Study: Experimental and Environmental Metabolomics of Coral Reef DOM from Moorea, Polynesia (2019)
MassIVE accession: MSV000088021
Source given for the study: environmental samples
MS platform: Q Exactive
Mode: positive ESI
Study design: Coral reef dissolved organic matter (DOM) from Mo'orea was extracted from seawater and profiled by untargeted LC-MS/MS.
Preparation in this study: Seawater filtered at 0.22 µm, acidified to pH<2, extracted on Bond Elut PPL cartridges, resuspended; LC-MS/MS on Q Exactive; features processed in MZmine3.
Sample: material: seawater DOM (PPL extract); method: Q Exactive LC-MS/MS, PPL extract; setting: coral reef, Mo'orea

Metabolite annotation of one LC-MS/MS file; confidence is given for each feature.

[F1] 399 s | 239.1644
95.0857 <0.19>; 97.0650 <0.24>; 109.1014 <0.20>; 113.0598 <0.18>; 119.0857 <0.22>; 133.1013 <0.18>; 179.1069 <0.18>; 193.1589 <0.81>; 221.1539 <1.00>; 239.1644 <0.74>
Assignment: Composition C14H23O3+; not identified further.
Peaks:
  239.1644 = precursor
  221.1539 = C14H21O2+ (H2O lost)
  193.1589 = C13H21O+ (CH2O2 lost)
  179.1069 = C11H15O2+ (C3H8O lost)
  133.1013 = C10H13+ (C4H10O3 lost)
  119.0857 = C9H11+ (C5H12O3 lost)
  113.0598 = C6H9O2+ (C8H14O lost)
  109.1014 = C8H13+ (C6H10O3 lost)
  97.0650 = C6H9O+ (C8H14O2 lost)
  95.0857 = C7H11+ (C7H12O3 lost)

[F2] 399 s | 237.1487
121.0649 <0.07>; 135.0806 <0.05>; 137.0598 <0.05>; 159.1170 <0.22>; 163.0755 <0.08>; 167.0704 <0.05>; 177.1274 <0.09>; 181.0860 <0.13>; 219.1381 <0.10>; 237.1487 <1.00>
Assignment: C14H21O3+; most likely C14H20O3 as [M+H]+. No structure assigned.
Peaks:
  237.1487 = precursor
  219.1381 = C14H19O2+ (H2O lost)
  181.0860 = C10H13O3+ (C4H8 lost)
  177.1274 = C12H17O+ (C2H4O2 lost)
  167.0704 = C9H11O3+ (C5H10 lost)
  163.0755 = C10H11O2+ (C4H10O lost)
  159.1170 = C12H15+ (C2H6O3 lost)
  137.0598 = C8H9O2+ (C6H12O lost)
  135.0806 = C9H11O+ (C5H10O2 lost)
  121.0649 = C8H9O+ (C6H12O2 lost)

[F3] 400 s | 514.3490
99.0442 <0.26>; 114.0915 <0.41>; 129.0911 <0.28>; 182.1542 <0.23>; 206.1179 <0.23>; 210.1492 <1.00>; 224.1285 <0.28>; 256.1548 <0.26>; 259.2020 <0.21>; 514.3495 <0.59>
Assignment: C26H48N3O7+; most likely C26H47N3O7 as [M+H]+. No structure assigned. Class: Fatty Acyls.
Structure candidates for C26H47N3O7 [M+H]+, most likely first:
  COC(=O)CCCCCNC(=O)CCCCCNC(=O)CCCCCNC(=O)CCCCC(=O)OC 46%
  not listed 54%
Peaks:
  514.3495 = precursor
  259.2020 = C13H27N2O3+
  256.1548 = C13H22NO4+
  224.1285 = C12H18NO3+
  210.1492 = C12H20NO2+
  206.1179 = C12H16NO2+
  182.1542 = C11H20NO+
  129.0911 = C7H13O2+
  114.0915 = C6H12NO+
  99.0442 = C5H7O2+

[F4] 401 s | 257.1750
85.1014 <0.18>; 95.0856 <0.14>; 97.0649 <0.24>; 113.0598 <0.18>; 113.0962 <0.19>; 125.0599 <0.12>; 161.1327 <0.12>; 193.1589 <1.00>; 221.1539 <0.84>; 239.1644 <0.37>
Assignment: Composition C14H25O4+; not identified further.
Peaks:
  239.1644 = C14H23O3+ (H2O lost)
  221.1539 = C14H21O2+ (2 H2O lost)
  193.1589 = C13H21O+ (CH2O2 + H2O lost)
  161.1327 = C12H17+ (C2H8O4 lost)
  125.0599 = C7H9O2+ (C7H16O2 lost)
  113.0962 = C7H13O+ (C7H12O3 lost)
  113.0598 = C6H9O2+ (C8H16O2 lost)
  97.0649 = C6H9O+ (C8H16O3 lost)
  95.0856 = C7H11+ (C7H14O4 lost)
  85.1014 = C6H13+ (C8H12O4 lost)

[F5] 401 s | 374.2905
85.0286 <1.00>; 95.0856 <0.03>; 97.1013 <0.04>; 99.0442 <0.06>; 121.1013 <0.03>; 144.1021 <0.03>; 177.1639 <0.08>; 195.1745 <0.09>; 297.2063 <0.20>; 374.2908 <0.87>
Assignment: CAR 13:0;O, C20H39NO5, [M+H]+; acylcarnitine by its class-specific fragments.
Peaks:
  374.2908 = precursor
  297.2063 = C17H29O4+ (C3H11NO lost)
  195.1745 = C13H23O+ (C7H17NO4 lost)
  177.1639 = C13H21+ (C7H19NO5 lost)
  99.0442 = C5H7O2+
  97.1013 = C7H13+
  85.0286 = C4H5O2+

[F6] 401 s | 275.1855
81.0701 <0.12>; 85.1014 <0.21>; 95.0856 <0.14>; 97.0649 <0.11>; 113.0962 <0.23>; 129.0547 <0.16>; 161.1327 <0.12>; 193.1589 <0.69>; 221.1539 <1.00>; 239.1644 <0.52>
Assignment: C14H27O5+; most likely C14H26O5 as [M+H]+. No structure assigned.
Peaks:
  239.1644 = C14H23O3+ (2 H2O lost)
  221.1539 = C14H21O2+ (3 H2O lost)
  193.1589 = C13H21O+ (CH6O4 lost)
  161.1327 = C12H17+ (C2H10O5 lost)
  129.0547 = C6H9O3+ (C8H18O2 lost)
  113.0962 = C7H13O+ (C7H14O4 lost)
  97.0649 = C6H9O+ (C8H18O4 lost)
  95.0856 = C7H11+ (C7H16O5 lost)
  85.1014 = C6H13+ (C8H14O5 lost)
  81.0701 = C6H9+ (C8H18O5 lost)

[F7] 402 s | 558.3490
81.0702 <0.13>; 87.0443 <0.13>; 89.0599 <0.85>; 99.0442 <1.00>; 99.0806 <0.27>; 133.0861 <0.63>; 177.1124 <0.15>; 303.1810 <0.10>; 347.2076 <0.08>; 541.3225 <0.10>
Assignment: C25H52NO12+; most likely C25H48O12 as [M+NH4]+. No structure assigned.
Peaks:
  541.3225 = C25H49O12+ (NH3 lost)
  303.1810 = C15H27O6+
  177.1124 = C8H17O4+
  133.0861 = C6H13O3+
  99.0806 = C6H11O+
  99.0442 = C5H7O2+
  89.0599 = C4H9O2+
  87.0443 = C4H7O2+
  81.0702 = C6H9+

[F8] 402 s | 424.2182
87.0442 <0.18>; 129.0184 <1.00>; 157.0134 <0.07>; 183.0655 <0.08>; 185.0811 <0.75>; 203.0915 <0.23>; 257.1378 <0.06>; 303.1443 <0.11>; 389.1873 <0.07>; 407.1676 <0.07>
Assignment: C18H34NO10+; most likely C18H30O10 as [M+NH4]+. No structure assigned. Class: Carboxylic acids and derivatives.
Peaks:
  303.1443 = C14H23O7+ (C4H11NO3 lost)
  257.1378 = C13H21O5+ (C5H13NO5 lost)
  203.0915 = C9H15O5+
  185.0811 = C9H13O4+
  183.0655 = C9H11O4+
  157.0134 = C6H5O5+
  129.0184 = C5H5O4+
  87.0442 = C4H7O2+

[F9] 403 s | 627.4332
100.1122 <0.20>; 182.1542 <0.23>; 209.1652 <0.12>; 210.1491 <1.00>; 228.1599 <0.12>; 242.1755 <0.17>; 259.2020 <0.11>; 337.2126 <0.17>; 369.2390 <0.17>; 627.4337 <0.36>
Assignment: C32H59N4O8+; most likely C32H58N4O8 as [M+H]+. No structure assigned. Class: Fatty Acyls.
Peaks:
  627.4337 = precursor
  369.2390 = C19H33N2O5+
  337.2126 = C18H29N2O4+
  259.2020 = C13H27N2O3+
  242.1755 = C13H24NO3+
  228.1599 = C12H22NO3+
  210.1491 = C12H20NO2+
  209.1652 = C12H21N2O+
  182.1542 = C11H20NO+
  100.1122 = C6H14N+

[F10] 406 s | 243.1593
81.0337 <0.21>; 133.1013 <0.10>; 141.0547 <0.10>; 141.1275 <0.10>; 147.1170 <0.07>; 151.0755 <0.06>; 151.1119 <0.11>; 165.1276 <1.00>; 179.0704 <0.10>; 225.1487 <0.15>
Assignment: Composition C13H23O4+; not identified further.
Peaks:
  225.1487 = C13H21O3+ (H2O lost)
  165.1276 = C11H17O+ (C2H6O3 lost)
  151.1119 = C10H15O+ (C3H8O3 lost)
  147.1170 = C11H15+ (C2H8O4 lost)
  141.1275 = C9H17O+ (C4H6O3 lost)
  141.0547 = C7H9O3+ (C6H14O lost)
  133.1013 = C10H13+ (C3H10O4 lost)
  81.0337 = C5H5O+ (C8H18O3 lost)

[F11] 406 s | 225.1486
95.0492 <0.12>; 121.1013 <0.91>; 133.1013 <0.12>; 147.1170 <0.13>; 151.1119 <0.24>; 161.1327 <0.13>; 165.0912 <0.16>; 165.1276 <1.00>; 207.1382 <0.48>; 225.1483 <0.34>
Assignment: Composition C13H21O3+; not identified further.
Peaks:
  225.1483 = precursor
  207.1382 = C13H19O2+ (H2O lost)
  165.1276 = C11H17O+ (C2H4O2 lost)
  165.0912 = C10H13O2+ (C3H8O lost)
  161.1327 = C12H17+ (CH2O2 + H2O lost)
  151.1119 = C10H15O+ (C3H6O2 lost)
  147.1170 = C11H15+ (C2H6O3 lost)
  133.1013 = C10H13+ (C3H8O3 lost)
  121.1013 = C9H13+ (C4H8O3 lost)
  95.0492 = C6H7O+ (C7H14O2 lost)

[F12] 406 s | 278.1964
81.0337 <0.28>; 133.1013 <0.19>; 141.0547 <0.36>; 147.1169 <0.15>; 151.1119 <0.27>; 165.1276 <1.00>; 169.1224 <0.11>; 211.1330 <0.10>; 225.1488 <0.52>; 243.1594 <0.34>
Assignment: C13H28NO5+; most likely C13H24O5 as [M+NH4]+. No structure assigned.
Peaks:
  243.1594 = C13H23O4+ (H2O + NH3 lost)
  225.1488 = C13H21O3+ (2 H2O + NH3 lost)
  211.1330 = C12H19O3+ (CH9NO2 lost)
  169.1224 = C10H17O2+ (C3H11NO3 lost)
  165.1276 = C11H17O+ (C2H11NO4 lost)
  151.1119 = C10H15O+ (C3H13NO4 lost)
  147.1169 = C11H15+ (C2H13NO5 lost)
  141.0547 = C7H9O3+ (C6H19NO2 lost)
  133.1013 = C10H13+ (C3H15NO5 lost)
  81.0337 = C5H5O+ (C8H23NO4 lost)

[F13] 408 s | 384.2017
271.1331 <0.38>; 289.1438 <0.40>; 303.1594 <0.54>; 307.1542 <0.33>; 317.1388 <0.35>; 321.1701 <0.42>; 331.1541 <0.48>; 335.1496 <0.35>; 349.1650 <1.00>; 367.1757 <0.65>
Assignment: C19H30NO7+; most likely C19H26O7 as [M+NH4]+. No structure assigned.
Peaks:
  367.1757 = C19H27O7+ (NH3 lost)
  349.1650 = C19H25O6+ (H2O + NH3 lost)
  335.1496 = C18H23O6+ (CH7NO lost)
  331.1541 = C19H23O5+ (2 H2O + NH3 lost)
  321.1701 = C18H25O5+ (CH5NO2 lost)
  317.1388 = C18H21O5+ (CH9NO2 lost)
  307.1542 = C17H23O5+ (C2H7NO2 lost)
  303.1594 = C18H23O4+ (CH7NO3 lost)
  289.1438 = C17H21O4+ (C2H9NO3 lost)
  271.1331 = C17H19O3+ (C2H11NO4 lost)

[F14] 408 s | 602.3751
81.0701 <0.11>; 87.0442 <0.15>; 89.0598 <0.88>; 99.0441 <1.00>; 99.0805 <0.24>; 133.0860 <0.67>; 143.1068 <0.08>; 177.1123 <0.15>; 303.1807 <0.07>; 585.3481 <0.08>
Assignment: C27H56NO13+; most likely C27H52O13 as [M+NH4]+. No structure assigned.
Peaks:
  585.3481 = C27H53O13+ (NH3 lost)
  303.1807 = C15H27O6+
  177.1123 = C8H17O4+
  143.1068 = C8H15O2+
  133.0860 = C6H13O3+
  99.0805 = C6H11O+
  99.0441 = C5H7O2+
  89.0598 = C4H9O2+
  87.0442 = C4H7O2+
  81.0701 = C6H9+

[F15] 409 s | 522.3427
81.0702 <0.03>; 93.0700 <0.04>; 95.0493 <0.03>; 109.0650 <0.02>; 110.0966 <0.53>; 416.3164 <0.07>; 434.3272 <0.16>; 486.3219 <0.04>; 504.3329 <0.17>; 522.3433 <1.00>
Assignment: Composition C29H48NO7+; not identified further.
Peaks:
  522.3433 = precursor
  504.3329 = C29H46NO6+ (H2O lost)
  486.3219 = C29H44NO5+ (2 H2O lost)
  434.3272 = C26H44NO4+ (C3H4O3 lost)
  416.3164 = C26H42NO3+ (C3H6O4 lost)
  110.0966 = C7H12N+
  109.0650 = C7H9O+
  95.0493 = C6H7O+
  93.0700 = C7H9+
  81.0702 = C6H9+

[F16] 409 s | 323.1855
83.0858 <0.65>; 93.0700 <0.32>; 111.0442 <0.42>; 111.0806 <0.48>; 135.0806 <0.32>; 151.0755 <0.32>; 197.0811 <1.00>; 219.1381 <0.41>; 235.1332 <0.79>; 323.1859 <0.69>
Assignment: Composition C18H27O5+; not identified further.
Peaks:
  323.1859 = precursor
  235.1332 = C14H19O3+ (C4H8O2 lost)
  219.1381 = C14H19O2+ (C4H8O3 lost)
  197.0811 = C10H13O4+ (C8H14O lost)
  151.0755 = C9H11O2+ (C9H16O3 lost)
  135.0806 = C9H11O+ (C9H16O4 lost)
  111.0806 = C7H11O+
  111.0442 = C6H7O2+
  93.0700 = C7H9+
  83.0858 = C6H11+

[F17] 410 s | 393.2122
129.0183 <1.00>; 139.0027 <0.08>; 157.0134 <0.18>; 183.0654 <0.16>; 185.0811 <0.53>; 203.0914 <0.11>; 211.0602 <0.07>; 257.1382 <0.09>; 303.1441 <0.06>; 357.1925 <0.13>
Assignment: C18H33O9+; most likely C18H32O9 as [M+H]+. No structure assigned. Class: Carboxylic acids and derivatives.
Peaks:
  303.1441 = C14H23O7+ (C4H10O2 lost)
  257.1382 = C13H21O5+ (C5H12O4 lost)
  211.0602 = C10H11O5+ (C8H22O4 lost)
  203.0914 = C9H15O5+ (C9H18O4 lost)
  185.0811 = C9H13O4+
  183.0654 = C9H11O4+
  157.0134 = C6H5O5+
  129.0183 = C5H5O4+

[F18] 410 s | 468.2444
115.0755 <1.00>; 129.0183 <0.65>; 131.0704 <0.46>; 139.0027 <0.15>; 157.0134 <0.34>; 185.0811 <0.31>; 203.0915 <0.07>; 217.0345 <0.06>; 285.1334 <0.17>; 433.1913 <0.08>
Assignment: C20H38NO11+; most likely C20H34O11 as [M+NH4]+. No structure assigned. Class: Carboxylic acids and derivatives.
Peaks:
  217.0345 = C8H9O7+
  203.0915 = C9H15O5+
  185.0811 = C9H13O4+
  157.0134 = C6H5O5+
  131.0704 = C6H11O3+
  129.0183 = C5H5O4+
  115.0755 = C6H11O2+

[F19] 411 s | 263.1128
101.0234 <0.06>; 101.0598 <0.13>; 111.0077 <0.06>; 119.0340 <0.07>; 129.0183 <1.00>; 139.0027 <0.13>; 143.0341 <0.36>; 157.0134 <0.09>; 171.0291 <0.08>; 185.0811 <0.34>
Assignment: C11H19O7+; most likely C11H18O7 as [M+H]+. No structure assigned. Class: Carboxylic acids and derivatives.
Structure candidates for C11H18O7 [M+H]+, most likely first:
  CCCCOC(=O)CC(O)(CC(=O)OC)C(=O)O (in silico) 5%
  CCCCOC(=O)CC(O)(CC(=O)O)C(=O)OC (in silico) 4%
  CCCOC(=O)CC(O)(CC(=O)OC)C(=O)OC 3%
  not listed 88%
Peaks:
  185.0811 = C9H13O4+ (C2H6O3 lost)
  143.0341 = C6H7O4+ (C5H12O3 lost)
  129.0183 = C5H5O4+ (C6H14O3 lost)
  119.0340 = C4H7O4+ (C7H12O3 lost)
  111.0077 = C5H3O3+ (C6H16O4 lost)
  101.0598 = C5H9O2+ (C6H10O5 lost)
  101.0234 = C4H5O3+ (C7H14O4 lost)

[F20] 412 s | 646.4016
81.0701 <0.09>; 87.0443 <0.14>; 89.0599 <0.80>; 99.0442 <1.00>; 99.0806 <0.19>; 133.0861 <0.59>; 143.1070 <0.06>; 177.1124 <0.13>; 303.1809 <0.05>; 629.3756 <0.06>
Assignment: C29H60NO14+; most likely C29H56O14 as [M+NH4]+. No structure assigned. Class: Carboxylic acids and derivatives.
Structure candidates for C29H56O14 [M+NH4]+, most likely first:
  C#CCOCCOCCOCCOCCOCCOCCOCCOCCOCCOCCOCCOCCOCCO 21%
  not listed 79%
Peaks:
  629.3756 = C29H57O14+ (NH3 lost)
  303.1809 = C15H27O6+
  177.1124 = C8H17O4+
  143.1070 = C8H15O2+
  133.0861 = C6H13O3+
  99.0806 = C6H11O+
  99.0442 = C5H7O2+
  89.0599 = C4H9O2+
  87.0443 = C4H7O2+
  81.0701 = C6H9+
